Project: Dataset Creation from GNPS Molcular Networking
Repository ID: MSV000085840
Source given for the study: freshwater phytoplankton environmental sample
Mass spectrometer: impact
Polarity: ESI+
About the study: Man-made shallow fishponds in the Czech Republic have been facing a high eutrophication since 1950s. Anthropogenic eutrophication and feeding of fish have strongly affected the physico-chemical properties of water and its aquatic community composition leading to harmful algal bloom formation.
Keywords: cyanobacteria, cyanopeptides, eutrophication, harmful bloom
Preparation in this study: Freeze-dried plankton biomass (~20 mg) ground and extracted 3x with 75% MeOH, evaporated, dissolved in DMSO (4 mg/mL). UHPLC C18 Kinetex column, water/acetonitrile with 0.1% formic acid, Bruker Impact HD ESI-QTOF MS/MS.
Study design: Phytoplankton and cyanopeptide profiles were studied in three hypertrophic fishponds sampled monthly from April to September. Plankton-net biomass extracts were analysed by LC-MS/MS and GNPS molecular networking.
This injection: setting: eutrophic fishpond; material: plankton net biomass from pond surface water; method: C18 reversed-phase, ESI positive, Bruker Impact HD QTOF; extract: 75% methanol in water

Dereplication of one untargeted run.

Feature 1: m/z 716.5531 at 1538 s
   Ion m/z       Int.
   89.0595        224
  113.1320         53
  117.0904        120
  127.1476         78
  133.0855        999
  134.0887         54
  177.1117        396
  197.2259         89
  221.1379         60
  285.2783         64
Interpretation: C36H78NO12+; most likely C36H74O12 as [M+NH4]+. No structure assigned. Class: Organooxygen compounds.
Structure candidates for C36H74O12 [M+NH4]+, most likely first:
  CCCCCCCCCCCCCCOCCOCCOCCOCCOCCOCCOCCOCCOCCOCCOCCO: 52%
  other: 48%
Fragment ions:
  89.0595 = C4H9O2+
  113.1320 = C8H17+
  117.0904 = C6H13O2+
  127.1476 = C9H19+
  177.1117 = C8H17O4+
  197.2259 = C14H29+
  221.1379 = C10H21O5+
  285.2783 = C18H37O2+

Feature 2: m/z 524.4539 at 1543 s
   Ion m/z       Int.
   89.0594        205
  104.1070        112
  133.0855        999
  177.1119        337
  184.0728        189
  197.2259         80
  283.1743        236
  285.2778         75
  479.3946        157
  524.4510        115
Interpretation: C28H62NO7+; most likely C28H58O7 as [M+NH4]+. No structure assigned. Class: Organooxygen compounds.
Structure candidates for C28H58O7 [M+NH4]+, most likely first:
  CCCCCCCCCCCCCCCCOCCOCCOCCOCCOCCOCCO: 47%
  other: 53%
Fragment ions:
  197.2259 = C14H29+
  283.1743 = C12H27O7+
  285.2778 = C18H37O2+
  479.3946 = C26H55O7+ (C2H7N lost)
  524.4510 = C28H62NO7+ precursor

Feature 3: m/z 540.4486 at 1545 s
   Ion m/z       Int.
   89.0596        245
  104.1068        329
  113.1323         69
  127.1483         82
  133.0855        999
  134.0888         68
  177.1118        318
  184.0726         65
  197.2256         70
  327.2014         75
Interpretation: Composition C28H62NO8+; not identified further. Class: Organooxygen compounds.
Fragment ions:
  113.1323 = C8H17+
  127.1483 = C9H19+
  197.2256 = C14H29+
  327.2014 = C14H31O8+

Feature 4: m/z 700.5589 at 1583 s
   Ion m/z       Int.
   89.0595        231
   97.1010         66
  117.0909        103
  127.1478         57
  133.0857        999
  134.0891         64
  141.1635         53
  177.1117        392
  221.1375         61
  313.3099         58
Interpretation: C36H78NO11+; most likely C36H74O11 as [M+NH4]+. No structure assigned. Class: Organooxygen compounds.
Structure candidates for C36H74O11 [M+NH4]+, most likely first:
  CCCCCCCCCCCCCCCCOCCOCCOCCOCCOCCOCCOCCOCCOCCOCCO: 50%
  other: 50%
Fragment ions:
  89.0595 = C4H9O2+
  97.1010 = C7H13+
  117.0909 = C6H13O2+
  127.1478 = C9H19+
  141.1635 = C10H21+
  177.1117 = C8H17O4+
  221.1375 = C10H21O5+
  313.3099 = C20H41O2+

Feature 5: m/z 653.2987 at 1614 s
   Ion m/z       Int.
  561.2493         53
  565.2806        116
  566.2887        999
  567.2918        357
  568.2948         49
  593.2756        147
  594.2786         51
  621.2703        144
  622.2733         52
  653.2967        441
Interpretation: C37H41N4O7+; most likely C37H40N4O7 as [M+H]+. No structure assigned. Class: Tetrapyrroles and derivatives.
Structure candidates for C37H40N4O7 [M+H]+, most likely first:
  C=Cc1c(C)c2cc3nc(c4c5nc(cc6[nH]c(cc1[nH]2)c(C)c6CC)C(C)=C5C(=O)OC4(OC)C(=O)OC)C(CCC(=O)OC)C3C: 15%
  C=Cc1c(C)c2cc3nc(c(C(=O)C(=O)OC)c4nc(cc5[nH]c(cc1[nH]2)c(C)c5CC)C(C)=C4C(=O)OC)C(CCC(=O)OC)C3C (in silico): 5%
  other: 80%
Fragment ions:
  561.2493 = C34H33N4O4+ (C3H8O3 lost)
  565.2806 = C34H37N4O4+ (C3H4O3 lost)
  566.2887 = C36H40NO5+ (CHN3O2 lost)
  593.2756 = C35H37N4O5+ (C2H4O2 lost)
  621.2703 = C36H37N4O6+ (CH4O lost)
  653.2967 = C37H41N4O7+ precursor

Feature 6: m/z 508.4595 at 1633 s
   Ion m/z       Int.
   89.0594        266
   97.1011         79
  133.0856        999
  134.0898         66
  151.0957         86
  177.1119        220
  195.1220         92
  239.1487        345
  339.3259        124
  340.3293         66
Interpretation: C28H62NO6+; most likely C28H58O6 as [M+NH4]+. No structure assigned. Class: Organooxygen compounds.
Structure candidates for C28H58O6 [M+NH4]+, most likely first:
  2-[2-[2-[2-(2-octadecoxyethoxy)ethoxy]ethoxy]ethoxy]ethanol, CCCCCCCCCCCCCCCCCCOCCOCCOCCOCCOCCO: 44%
  other: 56%
Fragment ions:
  97.1011 = C7H13+
  151.0957 = C6H15O4+
  195.1220 = C8H19O5+
  239.1487 = C10H23O6+

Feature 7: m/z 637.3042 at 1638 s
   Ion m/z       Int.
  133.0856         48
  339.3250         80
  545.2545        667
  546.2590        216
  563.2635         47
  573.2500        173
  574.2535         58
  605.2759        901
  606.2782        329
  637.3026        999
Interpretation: C37H41N4O6+; most likely C37H40N4O6 as [M+H]+. No structure assigned. Class: Tetrapyrroles and derivatives.
Structure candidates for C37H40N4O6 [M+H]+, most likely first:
  C=Cc1c(C)c2cc3[nH]c(cc4nc(c(CC(=O)OC)c5nc(cc1[nH]2)C(C)=C5C(=O)OC)C(CCC(=O)OC)C4C)c(C)c3C=C: 33%
  C=Cc1cc2cc3[nH]c(cc4nc(cc5nc(cc1[nH]2)C(C)=C5CCC(=O)OC)C(CCC(=O)OC)=C4C)c(C)c3CCC(=O)OC: 3%
  other: 64%
Fragment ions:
  545.2545 = C34H33N4O3+ (C3H8O3 lost)
  563.2635 = C34H35N4O4+ (C3H6O2 lost)
  573.2500 = C35H33N4O4+ (C2H8O2 lost)
  605.2759 = C36H37N4O5+ (CH4O lost)
  637.3026 = C37H41N4O6+ precursor

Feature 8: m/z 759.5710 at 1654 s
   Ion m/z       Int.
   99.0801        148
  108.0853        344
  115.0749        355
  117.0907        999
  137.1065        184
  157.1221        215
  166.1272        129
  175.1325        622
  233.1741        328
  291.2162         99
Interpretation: No annotation.

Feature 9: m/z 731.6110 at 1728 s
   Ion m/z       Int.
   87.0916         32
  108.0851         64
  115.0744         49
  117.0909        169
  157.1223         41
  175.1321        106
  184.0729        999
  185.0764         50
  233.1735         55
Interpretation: Fragments are those of a sphingomyelin. Mass fits SM 36:1;O2, C41H83N2O6P, as [M+H]+. Sum composition; the individual chains are not resolved.
Fragment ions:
  115.0744 = C6H11O2+
  117.0909 = C6H13O2+
  157.1223 = C9H17O2+
  175.1321 = C9H19O3+
  184.0729 = C5H15NO4P+

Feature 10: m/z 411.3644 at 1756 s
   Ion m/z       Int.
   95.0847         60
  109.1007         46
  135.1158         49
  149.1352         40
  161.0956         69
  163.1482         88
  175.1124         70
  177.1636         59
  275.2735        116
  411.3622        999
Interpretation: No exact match. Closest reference: Cholest-4,6-Dien-3-One, CC(C)CCCC(C)C1CCC2C3C=CC4=CC(=O)CCC4(C)C3CCC12C ([M+H]+ 383.3308), shifted by +28.0313 (+C2H4). Likely C29H46O, observed as [M+H]+. Treat the relationship as a lead only.
Fragment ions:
  95.0847 = C7H11+
  109.1007 = C8H13+
  135.1158 = C10H15+
  161.0956 = C11H13O+
  163.1482 = C12H19+
  175.1124 = C12H15O+
  177.1636 = C13H21+
  275.2735 = C20H35+
  411.3622 = C29H47O+ precursor

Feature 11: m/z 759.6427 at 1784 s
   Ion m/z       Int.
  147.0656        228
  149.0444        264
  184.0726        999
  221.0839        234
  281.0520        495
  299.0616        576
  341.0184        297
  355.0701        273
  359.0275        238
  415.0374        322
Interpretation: Fragments are those of a sphingomyelin. Mass fits SM 38:1;O2, C43H87N2O6P, as [M+H]+.
Fragment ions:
  184.0726 = C5H15NO4P+

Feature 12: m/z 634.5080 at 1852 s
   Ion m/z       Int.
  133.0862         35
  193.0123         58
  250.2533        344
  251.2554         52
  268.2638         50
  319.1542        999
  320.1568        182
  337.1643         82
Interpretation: Composition C38H68NO6+; not identified further. Class: Benzene and substituted derivatives.
Fragment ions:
  193.0123 = C9H5O5+
  250.2533 = C17H32N+
  268.2638 = C17H34NO+
  319.1542 = C18H23O5+
  337.1643 = C18H25O6+
